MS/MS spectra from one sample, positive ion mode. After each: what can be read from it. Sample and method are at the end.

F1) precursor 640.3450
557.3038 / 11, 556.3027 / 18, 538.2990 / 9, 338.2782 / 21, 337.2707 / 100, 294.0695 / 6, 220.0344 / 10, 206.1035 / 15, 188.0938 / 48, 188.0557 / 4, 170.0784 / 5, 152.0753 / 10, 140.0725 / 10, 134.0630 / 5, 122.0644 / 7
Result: Ion C29H55NO12P+, likely [M+H]+ of C29H54NO12P; structure open. RT = 5.6 min.
Structure candidates for C29H54NO12P [M+H]+, most likely first: CCCCCC=CCC=CCCCCCCCC(=O)OCC(O)COP(=O)(O)OCCNCC1(O)OCC(O)C(O)C1O, p=0.44 | CCCCCC=CCC=CCCCCCCCC(=O)OC(CO)COP(=O)(O)OCCNCC1(O)OCC(O)C(O)C1O, p=0.27 | Hexosyl LPE 18:2, CCCCCC=CCC=CCCCCCCCC(=O)OC(CO)COP(=O)(O)OCCNC1OC(CO)C(O)C(O)C1O, p=0.06 | other, p=0.23
Assigned peaks: 557.3038 C25H50O11P+ loss of C4H5NO | 556.3027 C28H47NO8P+ loss of CH8O4 | 337.2707 C21H37O3+ | 206.1035 C8H16NO5+ | 188.0938 C8H14NO4+ | 188.0557 C7H10NO5+ | 140.0725 C7H10NO2+

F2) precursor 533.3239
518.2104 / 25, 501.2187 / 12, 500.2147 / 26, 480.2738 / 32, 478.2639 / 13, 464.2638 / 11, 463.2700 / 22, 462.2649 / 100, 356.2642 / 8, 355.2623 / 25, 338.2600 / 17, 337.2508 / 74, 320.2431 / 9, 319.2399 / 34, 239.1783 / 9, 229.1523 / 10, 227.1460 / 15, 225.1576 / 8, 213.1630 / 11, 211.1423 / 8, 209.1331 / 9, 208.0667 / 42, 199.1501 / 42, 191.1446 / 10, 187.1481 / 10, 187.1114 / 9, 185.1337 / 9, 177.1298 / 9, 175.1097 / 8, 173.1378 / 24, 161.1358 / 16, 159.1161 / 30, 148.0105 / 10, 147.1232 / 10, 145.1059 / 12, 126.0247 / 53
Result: [M+NH4]+ of C26H45NO7S. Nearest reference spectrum Taurocholic acid, CC(CCC(O)=NCCS(=O)(=O)O)C1CCC2C3C(O)CC4CC(O)CCC4(C)C3CC(O)C12C; the fit is partial, so an isomer is as likely. RT = 3.8 min.
Assigned peaks: 480.2738 C26H42NO5S+ loss of 2 H2O + NH3 | 462.2649 C26H40NO4S+ loss of H9NO3 | 213.1630 C16H21+ | 185.1337 C14H17+ | 161.1358 C9H21S+ | 159.1161 C12H15+ | 145.1059 C8H17S+

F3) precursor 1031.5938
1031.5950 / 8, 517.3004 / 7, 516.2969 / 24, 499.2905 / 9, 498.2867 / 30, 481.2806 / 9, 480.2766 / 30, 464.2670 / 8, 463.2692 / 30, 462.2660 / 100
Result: Composition C52H91N2O14S2+; not identified further. Class: Steroids and steroid derivatives. RT = 3.7 min.
Structure candidates for C26H45NO7S [2M+H]+, most likely first: Taurocholic acid, CC(CCC(=O)NCCS(=O)(=O)O)C1CCC2C3C(O)CC4CC(O)CCC4(C)C3CC(O)C12C, p=0.30 | CC1CC(O)CC2CC(O)C3C(CC(O)C4(C)C(C(C)CCC(=O)NCCS(=O)(=O)O)CCC34)C12, p=0.03 | other, p=0.67

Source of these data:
Source given for the study: animalia
MS platform: maXis
Preparation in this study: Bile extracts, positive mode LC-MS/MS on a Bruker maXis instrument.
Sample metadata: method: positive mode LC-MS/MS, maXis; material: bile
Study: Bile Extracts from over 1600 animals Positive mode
Tags: Bile Acids, Animals, Bile Salts
